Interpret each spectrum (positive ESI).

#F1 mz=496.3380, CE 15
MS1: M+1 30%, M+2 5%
dominant [over 20%]: 184.074 [C5H15NO4P+]
intermediate [5 to 20%]: 125.000 [C2H6O4P+]	185.077
What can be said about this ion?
Ion formula C24H51NO7P+; adduct and structure open. Class: Glycerophospholipids. (p = 0.99). Retention time: 763 s.

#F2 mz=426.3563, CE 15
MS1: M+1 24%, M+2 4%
dominant [over 20%]: 426.356 [C25H48NO4+ precursor]
intermediate [5 to 20%]: 144.102 [C7H14NO2+]
minor [up to 5%]: 367.281	135.117 [C10H15+]	247.241	121.101 [C9H13+]	265.249	109.102 [C8H13+]	145.104	129.079	149.133 [C11H17+]	107.087 [C8H11+]	167.142 [C11H19O+]	121.114	163.148 [C12H19+]	157.050 [C7H9O4+]	368.287	255.159 [C14H23O4+]	283.187	265.256	269.176 [C15H25O4+]	121.088	297.203	123.118 [C9H15+]	312.226	121.132	115.913	120.872	227.126	269.170	120.896	191.177	126.941	120.889
Identity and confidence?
Ion formula C25H48NO4+; adduct and structure open. Class: Fatty Acyls. (p = 1.00). Retention time: 755 s.

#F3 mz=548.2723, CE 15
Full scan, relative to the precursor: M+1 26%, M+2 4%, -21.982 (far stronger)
dominant [over 20%]: 184.073	186.079	185.077	104.107 [C5H14NO+]	125.000	491.252 [C25H41NaO6P+ (C2H3NO lost)]	163.015	105.110	505.231 [C25H39NaO7P+ (C2H5N lost)]
intermediate [5 to 20%]: 127.004	106.112	187.082	487.217	529.331	491.263	181.026	105.070 [C8H9+]	505.219	486.203	529.342
minor [up to 5%]: 506.238	487.226 [C25H37NaO6P+ (C2H7NO lost)]
Which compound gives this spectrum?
Ion formula C27H44NNaO7P+; adduct and structure open. Class: Glycerophospholipids. Another ion of the same compound would help confirm this. (p = 0.95). Retention time: 753 s.

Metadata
Mass spectrometer: Waters SYNAPT G2-S
